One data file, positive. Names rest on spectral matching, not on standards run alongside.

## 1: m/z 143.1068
	83.0850(68) = C6H11+ (C2H4O2 lost)
	84.9575(44)
	85.0629(58)
	86.0291(42)
	97.0670(59)
	97.1020(149) = C7H13+ (CH2O2 lost)
	98.0645(98)
	98.1137(43)
	100.9915(51)
	101.0974(36)
	102.0892(57)
	107.0836(107)
	107.1146(20)
	109.0282(36)
	115.0730(49)
	118.9628(36)
	124.1125(40)
	125.0636(90)
	125.0954(629) = C8H13O+ (H2O lost)
	126.0980(61)
	127.0405(51)
	127.0955(54)
	137.9165(26)
	143.1070(1000) = precursor
-> Composition C8H15O2+; not identified further. Eluted at 0.9 min.
Chance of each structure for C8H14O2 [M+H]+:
0.15 CCCC1CCCC(=O)O1
0.06 gamma-Octanolactone, CCCCC1CCC(=O)O1
0.06 4,6-dimethyloxepan-2-one, CC1COC(=O)CC(C)C1
0.73 something else

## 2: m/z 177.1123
	86.0678(65)
	89.0644(47)
	97.0673(446)
	98.0644(74)
	99.0793(153)
	100.0806(88)
	106.9932(81)
	113.0941(90)
	115.9767(67)
	118.0820(193)
	123.0795(126) = C8H11O+ (3 H2O lost)
	128.9500(92)
	130.0005(103)
	134.0340(126)
	135.0392(33)
	135.9428(60)
	138.0659(67)
	140.0773(74)
	141.0530(79)
	141.0901(1000) = C8H13O2+ (2 H2O lost)
	143.1075(116)
	145.0734(103)
	147.0434(76)
	159.0813(123)
	159.1006(457) = C8H15O3+ (H2O lost)
	177.1128(190) = precursor
-> Ion C8H17O4+, likely [M+H]+ of C8H16O4; structure open. Eluted at 1.0 min.
Chance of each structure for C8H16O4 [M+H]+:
0.13 2,3,5,6-tetramethyl-1,4-dioxane-2,5-diol, CC1OC(C)(O)C(C)OC1(C)O
0.87 something else

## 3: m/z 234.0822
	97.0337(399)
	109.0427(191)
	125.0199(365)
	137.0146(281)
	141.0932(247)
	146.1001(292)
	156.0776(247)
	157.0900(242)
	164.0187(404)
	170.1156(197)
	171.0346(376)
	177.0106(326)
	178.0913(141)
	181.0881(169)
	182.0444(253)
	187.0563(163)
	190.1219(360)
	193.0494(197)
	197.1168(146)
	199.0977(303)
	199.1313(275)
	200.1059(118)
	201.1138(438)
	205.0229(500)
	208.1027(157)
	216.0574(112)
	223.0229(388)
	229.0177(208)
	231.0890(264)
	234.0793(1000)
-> Unknown. Eluted at 1.2 min.

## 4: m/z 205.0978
	118.0653(39) = C8H8N+ (C3H5NO2 lost)
	132.0801(30) = C9H10N+ (C2H3NO2 lost)
	144.0815(53) = C10H10N+ (CH3NO2 lost)
	145.0849(36)
	146.0602(265) = C9H8NO+ (C2H5NO lost)
	159.0915(73) = C10H11N2+ (CH2O2 lost)
	170.0630(42)
	188.0717(1000) = C11H10NO2+ (NH3 lost)
	189.0735(109)
	205.0976(266) = precursor
-> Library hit: Tryptophan; C11H12N2O2; [M+H]+; c1ccc2[nH]cc(CC(N)C(=O)O)c2c1. Ambiguous: O=C(O)CNCc1c[nH]c2ccccc12 fits too. Eluted at 1.2 min.

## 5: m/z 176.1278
	95.0894(93)
	97.0650(135) = C6H9O+ (C2H9NO2 lost)
	98.0665(105)
	99.0800(107) = C6H11O+ (C2H7NO2 lost)
	106.9910(155)
	113.0984(83)
	115.0794(105)
	118.0885(81)
	131.0681(77)
	131.9754(91)
	133.1036(107)
	141.0905(1000) = C8H13O2+ (H2O + NH3 lost)
	142.0926(194)
	149.9138(75)
	150.0939(113)
	153.0281(157)
	153.9516(127)
	158.9566(60)
	159.1018(645) = C8H15O3+ (NH3 lost)
	160.1191(101)
	161.9935(46)
-> Composition C8H18NO3+; not identified further. Eluted at 1.7 min.

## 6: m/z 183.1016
	85.0290(22) = C4H5O2+ (C6H10O lost)
	93.0701(56) = C7H9+ (C3H6O3 lost)
	95.0847(61) = C7H11+ (C3H4O3 lost)
	96.0864(21)
	97.0650(36) = C6H9O+ (C4H6O2 lost)
	99.0438(48) = C5H7O2+ (C5H8O lost)
	101.0588(31) = C5H9O2+ (C5H6O lost)
	109.0282(23) = C6H5O2+ (C4H10O lost)
	109.0637(25)
	109.0997(62)
	111.1075(23)
	113.9605(31)
	119.0878(35)
	123.0804(107) = C8H11O+ (C2H4O2 lost)
	123.1269(23)
	124.0858(36)
	125.0607(278) = C7H9O2+ (C3H6O lost)
	125.0934(27)
	125.9017(21)
	131.9725(30)
	137.0975(94)
	139.0757(34) = C8H11O2+ (C2H4O lost)
	139.1114(41) = C9H15O+ (CO2 lost)
	140.0421(24)
	141.0905(46) = C8H13O2+ (C2H2O lost)
	141.9572(29)
	149.0939(41)
	150.0721(27)
	155.1068(113) = C9H15O2+ (CO lost)
	156.1124(24)
	159.9671(21)
	165.0914(500) = C10H13O2+ (H2O lost)
	165.1536(21)
	166.0920(67)
	167.1050(81)
	183.1022(1000) = precursor
-> Composition C10H15O3+; not identified further. Eluted at 2.0 min.

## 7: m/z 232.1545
	77.0380(59) = C6H5+
	97.0259(85)
	97.0748(60)
	99.0789(57)
	99.1066(70)
	100.0393(63) = C4H6NO2+
	111.0760(126)
	112.1112(64) = C7H14N+
	115.0176(52)
	118.0492(1000) = C4H8NO3+
	119.0543(70)
	120.1452(60)
	139.0792(77)
	140.1456(55)
	154.0502(58)
	156.0726(60)
	157.0874(65)
	160.1040(79)
	161.0940(59)
	163.1441(69)
	169.0852(60) = C9H13O3+ (C2H9NO lost)
	171.0710(57)
	171.9587(63)
	175.0562(78)
	179.0874(55)
	179.1068(71) = C11H15O2+ (2 H2O + NH3 lost)
	187.1541(65)
	188.1321(62)
	197.1251(71)
	199.1481(76)
	203.1429(68)
	214.1420(145)
	215.0869(67)
	215.1205(58)
	223.1416(76)
	232.1530(623) = precursor
-> Composition C11H22NO4+; not identified further. Eluted at 2.1 min.

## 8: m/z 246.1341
	86.0231(60) = C3H4NO2+
	86.0959(35)
	102.0554(41) = C4H8NO2+
	132.0294(1000) = C4H6NO4+
	133.0305(67)
	153.0897(44)
	200.1275(177) = C10H18NO3+ (CH2O2 lost)
	211.1326(164)
	229.1429(39)
	246.1341(491) = precursor
-> Ion C11H20NO5+, likely [M+H]+ of C11H19NO5; structure open. Eluted at 2.1 min.
Chance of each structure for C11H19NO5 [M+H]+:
0.20 CCCCCC(=O)CC(NCC(=O)O)C(=O)O (in silico)
0.80 something else

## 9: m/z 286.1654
	126.0545(49) = C6H8NO2+
	144.0658(97) = C6H10NO3+
	167.0687(30)
	172.0608(1000) = C7H10NO4+
	173.0622(92)
	177.0675(37)
	240.1585(147) = C13H22NO3+ (CH2O2 lost)
	249.1500(35)
	267.1592(32)
	286.1661(372) = precursor
-> Ion C14H24NO5+, likely [M+H]+ of C14H23NO5; structure open. Eluted at 2.4 min.

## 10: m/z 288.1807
	128.0708(221) = C6H10NO2+
	146.0816(83) = C6H12NO3+
	172.0606(102) = C7H10NO4+
	174.0760(1000) = C7H12NO4+
	175.0794(80)
	215.1118(37)
	242.1749(160) = C13H24NO3+ (CH2O2 lost)
	271.1630(36)
	286.1639(32)
	288.1808(509) = precursor
-> Ion C14H26NO5+, likely [M+H]+ of C14H25NO5; structure open. Eluted at 2.6 min.

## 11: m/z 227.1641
	85.0640(91) = C5H9O+
	93.0697(84) = C7H9+
	95.0504(108)
	95.0842(148)
	99.0436(175) = C5H7O2+
	100.0450(89)
	109.1026(87)
	110.1039(94)
	123.0789(160)
	125.0933(149)
	127.0754(154) = C7H11O2+
	127.1122(457) = C8H15O+
	128.1150(84)
	133.1014(154) = C10H13+ (C3H10O3 lost)
	136.1110(100)
	137.0635(101)
	139.1120(116) = C9H15O+ (C4H8O2 lost)
	141.0913(95) = C8H13O2+ (C5H10O lost)
	149.0602(587)
	151.0427(99)
	151.0770(86)
	151.1095(205)
	154.0947(90)
	163.0730(125)
	163.1467(85)
	167.1431(101) = C11H19O+ (C2H4O2 lost)
	169.0876(125)
	173.1316(137) = C13H17+ (3 H2O lost)
	191.1427(149) = C13H19O+ (2 H2O lost)
	192.1507(147) = C13H20O+•
	209.1174(291)
	209.1543(1000) = C13H21O2+ (H2O lost)
	210.1623(111)
	211.0945(184)
	211.1325(87) = C12H19O3+ (CH4 lost)
	211.1719(99)
-> Composition C13H23O3+; not identified further. Eluted at 2.7 min.

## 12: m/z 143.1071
	81.0689(71) = C6H9+ (C2H6O2 lost)
	83.0869(72)
	97.1011(589) = C7H13+ (CH2O2 lost)
	98.1046(48)
	107.0850(115) = C8H11+ (2 H2O lost)
	125.0959(1000) = C8H13O+ (H2O lost)
	126.1012(80)
	143.1071(473) = precursor
-> Ion C8H15O2+, likely [M+H]+ of C8H14O2; structure open. Class: Lactones. Eluted at 2.7 min.
Chance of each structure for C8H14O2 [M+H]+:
0.22 CCCC1CCCC(=O)O1
0.12 gamma-Octanolactone, CCCCC1CCC(=O)O1
0.66 something else

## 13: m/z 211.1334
	76.0224(148)
	93.0764(94)
	99.0493(170)
	99.0849(94)
	101.0255(114)
	103.0556(94)
	105.0331(440) = C7H5O+
	107.0858(125) = C8H11+
	109.0635(96)
	122.0747(99)
	123.0452(100)
	123.1202(99)
	125.0978(88)
	127.0777(88)
	130.1163(102)
	135.0394(91)
	149.0606(1000) = C9H9O2+ (C3H10O lost)
	150.0620(127)
	151.1105(113)
	152.8561(96)
	153.0910(108) = C9H13O2+ (C3H6O lost)
	164.0672(96)
	165.1313(108)
	167.1033(97)
	175.1114(296) = C12H15O+ (2 H2O lost)
	178.0573(93)
	180.0545(144)
	181.1230(100) = C11H17O2+ (CH2O lost)
	187.0672(91)
	192.1033(117)
	192.1353(114)
	193.1189(222)
	193.1461(111)
	198.0613(93)
	209.0933(103)
	211.1338(299) = precursor
-> Composition C12H19O3+; not identified further. Eluted at 2.9 min.
Chance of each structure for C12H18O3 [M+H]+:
0.09 3-[(E)-oct-1-enyl]oxolane-2,5-dione, CCCCCCC=CC1CC(=O)OC1=O
0.03 3-(6-methylhept-1-enyl)oxolane-2,5-dione, CC(C)CCCC=CC1CC(=O)OC1=O
0.88 something else

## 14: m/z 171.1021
	79.0575(51)
	83.0463(75)
	83.0856(226) = C6H11+ (C3H4O3 lost)
	83.1025(99)
	85.0657(59) = C5H9O+ (C4H6O2 lost)
	87.8976(59)
	91.0527(69)
	91.9883(82)
	93.0699(92) = C7H9+ (C2H6O3 lost)
	95.0467(68)
	97.1010(1000) = C7H13+ (C2H2O3 lost)
	98.1045(142)
	99.0433(65) = C5H7O2+ (C4H8O lost)
	101.0235(63) = C4H5O3+ (C5H10 lost)
	101.0974(58)
	107.0856(184) = C8H11+ (CH2O2 + H2O lost)
	108.0879(82)
	111.0403(63)
	111.0781(98)
	117.0703(81) = C9H9+ (3 H2O lost)
	121.8617(76)
	125.0555(60)
	125.0959(930) = C8H13O+ (CH2O2 lost)
	126.1001(132)
	128.1150(60)
	135.0793(126)
	137.0938(61)
	143.1036(62)
	145.0615(44)
	152.1049(46)
	153.0915(271) = C9H13O2+ (H2O lost)
	153.1129(98)
	155.0585(46)
	155.1048(139)
	156.1049(69)
	171.0998(347) = precursor
-> Composition C9H15O3+; not identified further. Eluted at 3.1 min.
Chance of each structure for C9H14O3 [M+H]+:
0.06 3-butyl-3-methyloxolane-2,5-dione, CCCCC1(C)CC(=O)OC1=O
0.04 4-butyloxane-2,6-dione, CCCCC1CC(=O)OC(=O)C1
0.90 something else

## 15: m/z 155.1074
	83.0845(15)
	85.0278(101) = C4H5O2+ (C5H10 lost)
	90.9524(15)
	91.0538(39) = C7H7+ (C2H8O2 lost)
	93.0690(68) = C7H9+ (C2H6O2 lost)
	95.0854(469) = C7H11+ (C2H4O2 lost)
	96.0879(53)
	99.0443(22) = C5H7O2+ (C4H8 lost)
	99.0816(34)
	101.0589(35) = C5H9O2+ (C4H6 lost)
	105.0571(15)
	106.0363(15)
	107.0866(16)
	108.0695(14)
	109.1010(207) = C8H13+ (CH2O2 lost)
	110.1047(38)
	112.8556(15)
	113.0589(81) = C6H9O2+ (C3H6 lost)
	113.0982(26)
	115.0668(16)
	119.0859(102) = C9H11+ (2 H2O lost)
	120.0873(21)
	127.0868(14)
	127.1119(24) = C8H15O+ (CO lost)
	137.0964(225) = C9H13O+ (H2O lost)
	137.1184(15)
	138.1002(58)
	155.1074(1000) = precursor
-> Ion C9H15O2+, likely [M+H]+ of C9H14O2; structure open. Eluted at 3.6 min.
Chance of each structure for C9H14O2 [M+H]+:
0.14 5-pent-1-enyloxolan-2-one, CCCC=CC1CCC(=O)O1
0.04 5-(3-methylbut-1-enyl)oxolan-2-one, CC(C)C=CC1CCC(=O)O1
0.82 something else

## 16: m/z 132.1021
	86.0494(93)
	86.0957(612) = C5H12N+ (CH2O2 lost)
	87.0425(68)
	115.0837(103)
	132.1006(1000) = precursor
-> Ion C6H14NO2+, likely [M+H]+ of C6H13NO2; structure open. Class: Carboxylic acids and derivatives. Eluted at 3.7 min.

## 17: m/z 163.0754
	105.0333(614) = C7H5O+ (C3H6O lost)
	106.0368(30)
	163.0759(1000) = precursor
-> Composition C10H11O2+; not identified further. May be an in-source fragment. Eluted at 4.1 min.

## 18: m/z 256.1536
	93.0725(41)
	101.9967(37)
	105.0336(594) = C7H5O+
	110.0287(45)
	111.0801(77) = C7H11O+
	112.8532(52)
	113.0582(44)
	117.0912(260) = C6H13O2+
	118.0517(43)
	118.0953(43)
	123.0429(40)
	123.0792(46)
	124.0438(37)
	125.0976(43)
	132.1032(40)
	135.1177(36)
	139.0533(45) = C11H7+
	143.0739(40)
	145.0470(41)
	153.1608(35)
	163.0752(1000) = C10H11O2+ (C3H11NO2 lost)
	163.1022(56)
	164.0767(46)
	167.1083(56)
	176.1546(38)
	177.1268(46) = C12H17O+ (CH5NO3 lost)
	178.0752(59)
	195.0457(35)
	196.1438(49)
	209.1620(37)
	221.1553(44)
	239.1284(434) = C13H19O4+ (NH3 lost)
	240.1283(127)
	249.0999(57)
	254.2446(40)
	256.1562(47) = precursor
-> Ion C13H22NO4+, likely [M+NH4]+ of C13H18O4; structure open. Class: Benzene and substituted derivatives. Eluted at 4.3 min.

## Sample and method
Sample origin: Homo sapiens
Acquired on: maXis
Preparation in this study: Swabs of body sites and surfboard extracted; C18 reversed-phase LC-MS in positive mode on a maXis QTOF.
Sample: method: C18 reversed phase, positive mode, maXis; material: skin swab: Nose
Title: Surferbiome Ireland
